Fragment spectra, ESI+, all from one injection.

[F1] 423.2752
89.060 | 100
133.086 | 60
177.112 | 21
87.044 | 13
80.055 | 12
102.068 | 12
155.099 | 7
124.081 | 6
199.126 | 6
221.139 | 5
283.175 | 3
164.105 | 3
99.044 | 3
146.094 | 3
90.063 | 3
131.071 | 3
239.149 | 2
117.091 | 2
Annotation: Unassigned. Retention 312 s.

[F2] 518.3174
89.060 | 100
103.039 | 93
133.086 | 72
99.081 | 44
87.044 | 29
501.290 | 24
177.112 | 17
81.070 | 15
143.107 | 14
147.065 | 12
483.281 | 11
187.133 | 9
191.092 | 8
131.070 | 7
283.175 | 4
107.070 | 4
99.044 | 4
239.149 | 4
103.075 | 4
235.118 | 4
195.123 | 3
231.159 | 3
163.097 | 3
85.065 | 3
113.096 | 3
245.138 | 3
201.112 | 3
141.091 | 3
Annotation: Main product ions: 501.290 C22H45O12+, 133.086 C6H13O3+, 103.039 C4H7O3+, 99.081 C6H11O+, 89.060 C4H9O2+, 87.044 C4H7O2+. Ion C22H48NO12+, likely [M+NH4]+ of C22H44O12; structure open. Retention 313 s.

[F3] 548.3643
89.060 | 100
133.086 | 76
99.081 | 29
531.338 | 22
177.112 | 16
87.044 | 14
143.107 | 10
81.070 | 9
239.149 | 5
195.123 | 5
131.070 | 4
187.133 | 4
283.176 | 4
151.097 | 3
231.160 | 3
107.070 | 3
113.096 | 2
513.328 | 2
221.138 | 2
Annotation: Main product ions: 133.086 C6H13O3+, 89.060 C4H9O2+. Ion C24H54NO12+, likely [M+NH4]+ of C24H50O12; structure open. Likely class: Organooxygen compounds. Retention 317 s.

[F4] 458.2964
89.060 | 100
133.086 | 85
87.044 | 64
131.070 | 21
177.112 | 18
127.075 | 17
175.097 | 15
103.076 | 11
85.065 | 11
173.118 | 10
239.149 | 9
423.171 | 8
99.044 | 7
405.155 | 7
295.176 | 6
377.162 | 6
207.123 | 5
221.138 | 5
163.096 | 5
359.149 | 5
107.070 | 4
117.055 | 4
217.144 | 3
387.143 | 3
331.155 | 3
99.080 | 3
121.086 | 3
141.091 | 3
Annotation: Fragment formulas: 133.086 C6H13O3+, 89.060 C4H9O2+. Ion C20H44NO10+, likely [M+NH4]+ of C20H40O10; structure open. Retention 318 s.

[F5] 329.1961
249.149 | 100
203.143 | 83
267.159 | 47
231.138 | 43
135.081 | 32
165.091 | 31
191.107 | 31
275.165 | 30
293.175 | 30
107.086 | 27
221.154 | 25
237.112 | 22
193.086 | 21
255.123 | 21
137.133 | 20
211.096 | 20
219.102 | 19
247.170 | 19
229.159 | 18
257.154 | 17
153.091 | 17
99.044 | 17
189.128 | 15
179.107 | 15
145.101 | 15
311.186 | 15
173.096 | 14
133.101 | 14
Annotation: Fragment formulas: 267.159 C15H23O4+, 249.149 C15H21O3+, 231.138 C15H19O2+, 203.143 C14H19O+. Composition C17H29O6+; not identified further. Retention 320 s.

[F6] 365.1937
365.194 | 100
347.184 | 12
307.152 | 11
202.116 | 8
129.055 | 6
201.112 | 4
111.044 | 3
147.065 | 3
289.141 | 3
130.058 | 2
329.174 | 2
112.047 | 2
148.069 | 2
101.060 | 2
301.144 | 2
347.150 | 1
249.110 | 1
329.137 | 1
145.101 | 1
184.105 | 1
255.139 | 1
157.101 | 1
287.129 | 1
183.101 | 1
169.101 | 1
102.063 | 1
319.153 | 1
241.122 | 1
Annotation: Main product ions: 347.184 C18H28NaO5+, 307.152 C15H24NaO5+, 201.112 C10H17O4+, 111.044 C6H7O2+. Ion C18H30NaO6+, likely [M+Na]+ of C18H30O6; structure open. Retention 321 s.

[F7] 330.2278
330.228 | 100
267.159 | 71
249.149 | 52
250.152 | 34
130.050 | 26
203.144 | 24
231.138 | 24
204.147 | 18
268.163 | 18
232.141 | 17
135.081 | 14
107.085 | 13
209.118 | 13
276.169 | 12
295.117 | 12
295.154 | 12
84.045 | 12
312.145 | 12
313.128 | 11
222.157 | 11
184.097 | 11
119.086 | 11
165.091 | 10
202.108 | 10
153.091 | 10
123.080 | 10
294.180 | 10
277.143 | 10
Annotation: Peaks explained: 267.159 C15H23O4+, 249.149 C15H21O3+, 203.144 C14H19O+. Composition C17H32NO5+; not identified further. Retention 321 s.

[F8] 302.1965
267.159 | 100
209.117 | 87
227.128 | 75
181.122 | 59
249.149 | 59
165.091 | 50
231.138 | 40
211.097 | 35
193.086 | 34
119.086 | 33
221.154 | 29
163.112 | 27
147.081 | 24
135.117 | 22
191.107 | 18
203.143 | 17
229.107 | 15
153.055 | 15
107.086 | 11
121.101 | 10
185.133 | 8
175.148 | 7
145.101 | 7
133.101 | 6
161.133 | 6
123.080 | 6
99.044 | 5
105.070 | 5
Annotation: Fragments: 267.159 C15H23O4+, 209.117 C12H17O3+. Ion C15H28NO5+, likely [M+NH4]+ of C15H24O5; structure open. Retention 322 s.

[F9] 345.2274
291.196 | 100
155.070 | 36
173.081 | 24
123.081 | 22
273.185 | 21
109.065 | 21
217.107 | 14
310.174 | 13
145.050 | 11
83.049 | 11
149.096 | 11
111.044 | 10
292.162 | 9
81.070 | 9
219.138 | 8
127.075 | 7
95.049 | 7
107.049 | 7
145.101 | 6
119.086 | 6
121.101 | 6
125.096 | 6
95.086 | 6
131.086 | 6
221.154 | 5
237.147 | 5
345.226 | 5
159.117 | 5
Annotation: Main product ions: 291.196 C18H27O3+, 173.081 C8H13O4+, 155.070 C8H11O3+. Ion C18H33O6+, likely [M+H]+ of C18H32O6; structure open. Retention 324 s.
Chance of each structure for C18H32O6 [M+H]+: delta14-9-PhytoF, CCC(O)C=CC(O)C1CC(O)C(CCCCCCCC(=O)O)O1, p=8%; FA 18:2+4O, CCC(O)C1CC(O)C(C=CC(O)CCCCCCCC(=O)O)O1, p=5%; delta14-10-PhytoF, CCC(O)C=CC1OC(C(O)CCCCCCCC(=O)O)CC1O, p=4%; other, p=83%

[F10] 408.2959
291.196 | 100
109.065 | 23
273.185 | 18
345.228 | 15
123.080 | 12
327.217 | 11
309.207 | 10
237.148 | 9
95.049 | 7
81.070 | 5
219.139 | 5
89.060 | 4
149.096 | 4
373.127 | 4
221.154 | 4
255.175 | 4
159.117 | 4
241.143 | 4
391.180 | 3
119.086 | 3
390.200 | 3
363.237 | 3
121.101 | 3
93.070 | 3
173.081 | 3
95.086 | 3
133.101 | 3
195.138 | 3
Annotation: Main product ions: 345.228 C18H33O6+, 291.196 C18H27O3+, 109.065 C7H9O+. Ion C20H42NO7+, likely [M+NH4]+ of C20H38O7; structure open. Retention 325 s.

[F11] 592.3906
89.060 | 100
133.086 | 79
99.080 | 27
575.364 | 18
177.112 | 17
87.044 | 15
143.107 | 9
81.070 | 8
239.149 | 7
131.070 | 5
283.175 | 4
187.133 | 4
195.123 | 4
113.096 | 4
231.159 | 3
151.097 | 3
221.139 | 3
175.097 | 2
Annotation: Fragment formulas: 575.364 C26H55O13+, 133.086 C6H13O3+, 89.060 C4H9O2+. Level 3: related to the [M+NH4]+ ion of dodecaethylene glycol, OCCOCCOCCOCCOCCOCCOCCOCCOCCOCCOCCOCCO, with +C2H4 (+28.0313 Da). 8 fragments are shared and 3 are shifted. So [M+NH4]+ of C26H54O13. The link is tentative. Retention 327 s.

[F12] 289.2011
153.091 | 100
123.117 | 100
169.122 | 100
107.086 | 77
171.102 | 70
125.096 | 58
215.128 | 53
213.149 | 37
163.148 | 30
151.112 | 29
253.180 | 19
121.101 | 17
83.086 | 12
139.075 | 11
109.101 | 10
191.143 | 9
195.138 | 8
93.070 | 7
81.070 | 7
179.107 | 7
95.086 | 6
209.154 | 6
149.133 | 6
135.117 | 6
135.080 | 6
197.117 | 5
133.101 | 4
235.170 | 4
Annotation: Peaks explained: 171.102 C9H15O3+, 169.122 C10H17O2+, 153.091 C9H13O2+, 125.096 C8H13O+, 123.117 C9H15+, 107.086 C8H11+. Ion C15H29O5+, likely [M+H]+ of C15H28O5; structure open. Retention 327 s.

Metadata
Source given for the study: environmental samples
MS platform: Q Exactive
Study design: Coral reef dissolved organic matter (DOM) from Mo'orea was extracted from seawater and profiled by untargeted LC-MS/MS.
Method: Q Exactive LC-MS/MS, PPL extract
Setting: coral reef, Mo'orea
Material: seawater DOM (PPL extract)
Data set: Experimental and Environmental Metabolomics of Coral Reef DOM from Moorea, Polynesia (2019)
